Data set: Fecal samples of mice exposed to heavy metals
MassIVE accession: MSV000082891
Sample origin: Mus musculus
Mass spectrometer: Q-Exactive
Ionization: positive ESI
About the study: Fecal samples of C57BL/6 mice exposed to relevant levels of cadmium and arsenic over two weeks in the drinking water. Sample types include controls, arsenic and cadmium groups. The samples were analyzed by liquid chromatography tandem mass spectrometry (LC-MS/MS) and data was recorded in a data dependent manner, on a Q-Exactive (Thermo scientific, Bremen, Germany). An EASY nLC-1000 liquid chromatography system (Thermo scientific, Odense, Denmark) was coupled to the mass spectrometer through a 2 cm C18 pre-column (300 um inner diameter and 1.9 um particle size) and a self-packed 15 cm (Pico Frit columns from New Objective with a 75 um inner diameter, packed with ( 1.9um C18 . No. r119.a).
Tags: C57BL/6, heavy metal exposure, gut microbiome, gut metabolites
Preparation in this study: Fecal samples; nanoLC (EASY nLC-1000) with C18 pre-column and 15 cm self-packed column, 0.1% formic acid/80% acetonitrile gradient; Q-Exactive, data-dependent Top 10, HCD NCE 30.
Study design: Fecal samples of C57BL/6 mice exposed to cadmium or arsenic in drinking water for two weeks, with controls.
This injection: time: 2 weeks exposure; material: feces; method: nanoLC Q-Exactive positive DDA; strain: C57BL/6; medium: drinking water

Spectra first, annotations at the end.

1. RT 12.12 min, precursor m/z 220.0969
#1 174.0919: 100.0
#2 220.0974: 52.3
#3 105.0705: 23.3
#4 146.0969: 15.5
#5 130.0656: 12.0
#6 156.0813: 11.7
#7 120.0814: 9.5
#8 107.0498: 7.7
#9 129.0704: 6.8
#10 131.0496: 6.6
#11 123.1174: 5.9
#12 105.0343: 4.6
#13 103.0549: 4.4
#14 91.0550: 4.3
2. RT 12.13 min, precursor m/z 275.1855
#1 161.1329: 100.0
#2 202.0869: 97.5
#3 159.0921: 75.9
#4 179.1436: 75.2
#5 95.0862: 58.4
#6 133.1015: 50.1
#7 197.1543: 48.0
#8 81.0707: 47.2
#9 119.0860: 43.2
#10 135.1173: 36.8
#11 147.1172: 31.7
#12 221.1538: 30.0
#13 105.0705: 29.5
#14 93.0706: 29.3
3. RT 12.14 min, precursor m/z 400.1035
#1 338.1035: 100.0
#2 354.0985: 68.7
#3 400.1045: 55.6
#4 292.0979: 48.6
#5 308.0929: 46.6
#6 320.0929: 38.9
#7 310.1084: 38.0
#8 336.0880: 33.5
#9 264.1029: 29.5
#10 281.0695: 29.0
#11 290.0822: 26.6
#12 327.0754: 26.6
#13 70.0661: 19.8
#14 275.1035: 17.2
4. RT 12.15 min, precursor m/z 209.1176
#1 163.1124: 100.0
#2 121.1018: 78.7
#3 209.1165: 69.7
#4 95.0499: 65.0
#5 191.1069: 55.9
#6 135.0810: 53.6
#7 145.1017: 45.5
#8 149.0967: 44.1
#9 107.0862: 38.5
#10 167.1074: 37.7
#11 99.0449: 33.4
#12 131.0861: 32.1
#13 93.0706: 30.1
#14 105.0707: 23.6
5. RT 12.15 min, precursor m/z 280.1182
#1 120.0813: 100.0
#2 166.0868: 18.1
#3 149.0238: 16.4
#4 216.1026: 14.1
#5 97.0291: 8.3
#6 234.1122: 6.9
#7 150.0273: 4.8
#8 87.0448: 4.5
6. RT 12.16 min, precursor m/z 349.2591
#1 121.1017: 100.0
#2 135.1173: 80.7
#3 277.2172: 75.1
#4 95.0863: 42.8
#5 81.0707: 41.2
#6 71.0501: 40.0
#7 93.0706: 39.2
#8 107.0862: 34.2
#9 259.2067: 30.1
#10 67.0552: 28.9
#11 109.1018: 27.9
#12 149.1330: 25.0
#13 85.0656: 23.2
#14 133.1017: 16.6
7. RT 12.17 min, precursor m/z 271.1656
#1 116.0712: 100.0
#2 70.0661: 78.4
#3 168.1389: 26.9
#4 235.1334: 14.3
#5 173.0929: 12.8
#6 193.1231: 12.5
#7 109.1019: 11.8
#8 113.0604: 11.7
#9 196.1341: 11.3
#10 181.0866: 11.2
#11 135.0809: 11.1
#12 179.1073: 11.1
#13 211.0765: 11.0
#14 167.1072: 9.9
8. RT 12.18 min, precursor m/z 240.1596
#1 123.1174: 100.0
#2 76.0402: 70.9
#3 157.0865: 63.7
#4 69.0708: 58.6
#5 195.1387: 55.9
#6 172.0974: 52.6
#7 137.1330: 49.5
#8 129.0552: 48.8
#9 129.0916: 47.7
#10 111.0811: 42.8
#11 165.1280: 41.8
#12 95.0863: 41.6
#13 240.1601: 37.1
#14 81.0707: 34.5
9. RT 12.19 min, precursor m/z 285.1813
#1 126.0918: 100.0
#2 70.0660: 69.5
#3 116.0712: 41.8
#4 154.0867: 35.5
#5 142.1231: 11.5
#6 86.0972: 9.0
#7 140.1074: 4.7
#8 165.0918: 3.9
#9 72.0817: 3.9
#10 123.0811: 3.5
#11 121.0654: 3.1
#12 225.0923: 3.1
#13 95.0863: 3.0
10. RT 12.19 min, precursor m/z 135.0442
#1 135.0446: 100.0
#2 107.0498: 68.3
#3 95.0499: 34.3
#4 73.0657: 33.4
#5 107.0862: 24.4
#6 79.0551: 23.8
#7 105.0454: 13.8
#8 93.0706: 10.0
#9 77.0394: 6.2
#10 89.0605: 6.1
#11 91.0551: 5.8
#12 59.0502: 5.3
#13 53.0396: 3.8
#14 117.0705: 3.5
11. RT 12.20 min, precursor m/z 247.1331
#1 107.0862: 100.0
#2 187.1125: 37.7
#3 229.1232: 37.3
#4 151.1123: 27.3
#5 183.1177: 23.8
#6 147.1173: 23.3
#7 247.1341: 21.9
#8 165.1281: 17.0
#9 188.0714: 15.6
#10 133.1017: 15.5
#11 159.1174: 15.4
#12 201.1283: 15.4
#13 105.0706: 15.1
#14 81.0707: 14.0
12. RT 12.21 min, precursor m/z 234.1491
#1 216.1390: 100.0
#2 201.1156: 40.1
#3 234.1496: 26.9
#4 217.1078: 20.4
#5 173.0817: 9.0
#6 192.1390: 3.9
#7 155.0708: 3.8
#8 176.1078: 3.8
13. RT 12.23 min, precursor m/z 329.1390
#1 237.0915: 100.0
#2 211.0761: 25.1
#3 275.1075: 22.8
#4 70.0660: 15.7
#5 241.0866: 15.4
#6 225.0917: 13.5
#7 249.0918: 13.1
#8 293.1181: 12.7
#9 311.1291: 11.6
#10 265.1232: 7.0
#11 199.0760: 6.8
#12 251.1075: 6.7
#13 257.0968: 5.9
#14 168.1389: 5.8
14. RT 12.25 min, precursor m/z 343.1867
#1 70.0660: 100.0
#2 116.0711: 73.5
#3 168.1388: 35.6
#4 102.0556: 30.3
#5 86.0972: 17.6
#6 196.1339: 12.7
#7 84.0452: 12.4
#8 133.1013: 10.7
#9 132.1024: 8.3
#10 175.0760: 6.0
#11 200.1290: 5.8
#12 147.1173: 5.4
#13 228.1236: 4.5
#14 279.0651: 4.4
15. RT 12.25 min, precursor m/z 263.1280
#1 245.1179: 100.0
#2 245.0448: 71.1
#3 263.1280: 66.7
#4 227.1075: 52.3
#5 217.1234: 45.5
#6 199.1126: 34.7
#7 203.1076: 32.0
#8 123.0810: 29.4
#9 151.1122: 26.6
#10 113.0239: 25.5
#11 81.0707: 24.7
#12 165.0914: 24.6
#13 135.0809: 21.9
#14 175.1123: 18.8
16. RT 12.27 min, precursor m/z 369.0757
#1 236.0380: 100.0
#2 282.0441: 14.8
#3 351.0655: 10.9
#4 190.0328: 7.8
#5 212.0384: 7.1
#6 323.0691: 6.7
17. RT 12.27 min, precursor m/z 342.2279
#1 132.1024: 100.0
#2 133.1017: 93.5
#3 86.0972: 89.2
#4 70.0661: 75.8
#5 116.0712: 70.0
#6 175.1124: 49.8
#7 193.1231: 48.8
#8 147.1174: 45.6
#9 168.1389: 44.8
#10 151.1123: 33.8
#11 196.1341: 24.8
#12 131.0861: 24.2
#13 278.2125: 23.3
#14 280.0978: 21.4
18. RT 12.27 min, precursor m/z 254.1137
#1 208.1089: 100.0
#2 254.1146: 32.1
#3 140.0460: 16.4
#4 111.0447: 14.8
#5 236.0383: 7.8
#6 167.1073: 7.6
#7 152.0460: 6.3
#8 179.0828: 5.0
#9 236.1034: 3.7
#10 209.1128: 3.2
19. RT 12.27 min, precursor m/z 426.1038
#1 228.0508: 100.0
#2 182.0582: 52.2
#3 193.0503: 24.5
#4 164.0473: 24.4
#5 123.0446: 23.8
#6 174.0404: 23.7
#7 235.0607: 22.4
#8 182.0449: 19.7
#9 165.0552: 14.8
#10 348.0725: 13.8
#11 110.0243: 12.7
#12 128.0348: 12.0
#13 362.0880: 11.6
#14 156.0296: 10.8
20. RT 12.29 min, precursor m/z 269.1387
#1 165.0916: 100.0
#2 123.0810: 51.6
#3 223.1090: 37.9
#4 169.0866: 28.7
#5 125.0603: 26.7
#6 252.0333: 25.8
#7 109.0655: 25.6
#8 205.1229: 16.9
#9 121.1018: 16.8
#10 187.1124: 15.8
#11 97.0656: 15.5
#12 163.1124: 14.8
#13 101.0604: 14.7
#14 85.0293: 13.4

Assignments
1 (220.0969): Composition C12H14NO3+; not identified further. Likely class: Carboxylic acids and derivatives.
Assigned peaks: 220.0974 C12H14NO3+ precursor; 174.0919 C11H12NO+; 156.0813 C11H10N+; 146.0969 C10H12N+; 131.0496 C9H7O+; 130.0656 C9H8N+; 129.0704 C10H9+; 120.0814 C8H10N+; 107.0498 C7H7O+; 105.0705 C8H9+; 105.0343 C7H5O+; 103.0549 C8H7+; 91.0550 C7H7+
2 (275.1855): Likely formula C14H26O5 ([M+H]+, ion C14H27O5+).
Assigned peaks: 221.1538 C14H21O2+; 197.1543 C12H21O2+; 179.1436 C12H19O+; 161.1329 C12H17+; 147.1172 C11H15+; 135.1173 C10H15+; 133.1015 C10H13+; 119.0860 C9H11+; 105.0705 C8H9+; 95.0862 C7H11+; 93.0706 C7H9+; 81.0707 C6H9+
3 (400.1035): Composition C20H18NO8+; not identified further.
Assigned peaks: 400.1045 C20H18NO8+ precursor; 354.0985 C19H16NO6+; 338.1035 C19H16NO5+; 336.0880 C19H14NO5+; 327.0754 C17H13NO6+•; 320.0929 C19H14NO4+; 310.1084 C18H16NO4+; 308.0929 C18H14NO4+; 292.0979 C18H14NO3+; 290.0822 C18H12NO3+; 281.0695 C16H11NO4+•; 264.1029 C17H14NO2+; 70.0661 C4H8N+
4 (209.1176): Unknown.
5 (280.1182): Likely formula C14H17NO5 ([M+H]+, ion C14H18NO5+). Likely class: Carboxylic acids and derivatives.
Assigned peaks: 216.1026 C13H14NO2+; 166.0868 C9H12NO2+; 149.0238 C8H5O3+; 120.0813 C8H10N+; 97.0291 C5H5O2+; 87.0448 C4H7O2+
6 (349.2591): Likely formula C18H36O6 ([M+H]+, ion C18H37O6+). Likely class: Fatty Acyls.
Assigned peaks: 277.2172 C18H29O2+; 259.2067 C18H27O+; 149.1330 C11H17+; 135.1173 C10H15+; 133.1017 C10H13+; 121.1017 C9H13+; 109.1018 C8H13+; 107.0862 C8H11+; 95.0863 C7H11+; 93.0706 C7H9+; 85.0656 C5H9O+; 81.0707 C6H9+; 71.0501 C4H7O+; 67.0552 C5H7+
Possible structures for C18H36O6 [M+H]+ (probability): 0.19 9,10,12,13-Tetrahydroxyoctadecanoic acid, CCCCCC(O)C(O)CC(O)C(O)CCCCCCCC(=O)O; 0.05 O=C(O)CCCCCCCC(O)CCC(O)C(O)CCCCCO (in silico); 0.76 none of these
7 (271.1656): Composition C13H23N2O4+; not identified further. This ion alone may not settle the call.
Assigned peaks: 196.1341 C11H18NO2+; 193.1231 C12H17O2+; 181.0866 C10H13O3+; 179.1073 C11H15O2+; 173.0929 C7H13N2O3+; 168.1389 C10H18NO+; 167.1072 C10H15O2+; 135.0809 C9H11O+; 116.0712 C5H10NO2+; 113.0604 C6H9O2+; 109.1019 C8H13+; 70.0661 C4H8N+
8 (240.1596): Tentative composition C13H22NO3+. Likely class: Carboxylic acids and derivatives.
Assigned peaks: 240.1601 C13H22NO3+ precursor; 195.1387 C12H19O2+; 172.0974 C8H14NO3+; 165.1280 C11H17O+; 157.0865 C8H13O3+; 137.1330 C10H17+; 129.0916 C7H13O2+; 129.0552 C6H9O3+; 123.1174 C9H15+; 111.0811 C7H11O+; 95.0863 C7H11+; 81.0707 C6H9+; 76.0402 C2H6NO2+; 69.0708 C5H9+
9 (285.1813): Likely formula C14H24N2O4 ([M+H]+, ion C14H25N2O4+). Likely class: Carboxylic acids and derivatives.
Assigned peaks: 154.0867 C8H12NO2+; 142.1231 C8H16NO+; 140.1074 C8H14NO+; 126.0918 C7H12NO+; 116.0712 C5H10NO2+; 86.0972 C5H12N+; 70.0660 C4H8N+
Possible structures for C14H24N2O4 [M+H]+ (probability): 0.09 CCC(=O)NC(C(=O)N1CCCC1C(=O)O)C(C)CC (in silico); 0.04 CCC(=O)NC(CC(C)C)C(=O)N1CCCC1C(=O)O (in silico); 0.87 none of these
10 (135.0442): Composition C8H7O2+; not identified further.
Assigned peaks: 135.0446 C8H7O2+ precursor; 107.0498 C7H7O+; 91.0551 C7H7+; 79.0551 C6H7+; 77.0394 C6H5+; 53.0396 C4H5+
11 (247.1331): Composition C15H19O3+; not identified further.
Assigned peaks: 247.1341 C15H19O3+ precursor; 229.1232 C15H17O2+; 201.1283 C14H17O+; 187.1125 C13H15O+; 183.1177 C14H15+; 165.1281 C11H17O+; 159.1174 C12H15+; 151.1123 C10H15O+; 147.1173 C11H15+; 133.1017 C10H13+; 107.0862 C8H11+; 105.0706 C8H9+; 81.0707 C6H9+
12 (234.1491): Composition C14H20NO2+; not identified further.
Assigned peaks: 234.1496 C14H20NO2+ precursor; 216.1390 C14H18NO+; 201.1156 C13H15NO+•
13 (329.1390): Formula only (level 4): ion C19H21O5+; adduct uncertain.
Assigned peaks: 311.1291 C19H19O4+; 293.1181 C19H17O3+; 275.1075 C19H15O2+; 265.1232 C18H17O2+; 257.0968 C19H13O+; 251.1075 C17H15O2+; 249.0918 C17H13O2+; 241.0866 C15H13O3+; 237.0915 C16H13O2+; 225.0917 C15H13O2+; 211.0761 C14H11O2+; 199.0760 C13H11O2+
14 (343.1867): Likely formula C16H26N2O6 ([M+H]+, ion C16H27N2O6+).
Assigned peaks: 228.1236 C11H18NO4+; 200.1290 C10H18NO3+; 196.1339 C11H18NO2+; 175.0760 C11H11O2+; 168.1388 C10H18NO+; 147.1173 C11H15+; 133.1013 C10H13+; 132.1024 C6H14NO2+; 116.0711 C5H10NO2+; 102.0556 C4H8NO2+; 86.0972 C5H12N+; 84.0452 C4H6NO+; 70.0660 C4H8N+
15 (263.1280): Composition C15H19O4+; not identified further.
Assigned peaks: 263.1280 C15H19O4+ precursor; 245.1179 C15H17O3+; 227.1075 C15H15O2+; 217.1234 C14H17O2+; 203.1076 C13H15O2+; 199.1126 C14H15O+; 175.1123 C12H15O+; 165.0914 C10H13O2+; 151.1122 C10H15O+; 135.0809 C9H11O+; 123.0810 C8H11O+; 113.0239 C5H5O3+; 81.0707 C6H9+
16 (369.0757): Ion C15H17N2O7S+; neutral C15H16N2O7S, RDBE 9; structure open.
Assigned peaks: 351.0655 C15H15N2O6S+; 282.0441 C12H12NO5S+; 236.0380 C11H10NO3S+; 212.0384 C9H10NO3S+; 190.0328 C10H8NOS+
17 (342.2279): Likely formula C18H31NO5 ([M+H]+, ion C18H32NO5+). Likely class: Carboxylic acids and derivatives.
Assigned peaks: 278.2125 C17H28NO2+; 196.1341 C11H18NO2+; 193.1231 C12H17O2+; 175.1124 C12H15O+; 168.1389 C10H18NO+; 151.1123 C10H15O+; 147.1174 C11H15+; 133.1017 C10H13+; 132.1024 C6H14NO2+; 131.0861 C10H11+; 116.0712 C5H10NO2+; 86.0972 C5H12N+; 70.0661 C4H8N+
18 (254.1137): Tentative composition C11H16N3O4+.
Assigned peaks: 254.1146 C11H16N3O4+ precursor; 208.1089 C10H14N3O2+; 179.0828 C9H11N2O2+; 167.1073 C10H15O2+; 152.0460 C6H6N3O2+; 140.0460 C5H6N3O2+; 111.0447 C6H7O2+
19 (426.1038): Level 4: C18H20NO11+.
Assigned peaks: 362.0880 C17H16NO8+; 348.0725 C16H14NO8+; 235.0607 C12H11O5+; 228.0508 C9H10NO6+; 193.0503 C10H9O4+; 182.0582 C9H10O4+•; 182.0449 C8H8NO4+; 174.0404 C6H8NO5+; 165.0552 C9H9O3+; 164.0473 C9H8O3+•; 156.0296 C6H6NO4+; 123.0446 C7H7O2+
20 (269.1387): Composition C14H21O5+; not identified further.
Assigned peaks: 205.1229 C13H17O2+; 187.1124 C13H15O+; 169.0866 C9H13O3+; 165.0916 C10H13O2+; 163.1124 C11H15O+; 125.0603 C7H9O2+; 123.0810 C8H11O+; 121.1018 C9H13+; 109.0655 C7H9O+; 101.0604 C5H9O2+; 97.0656 C6H9O+; 85.0293 C4H5O2+
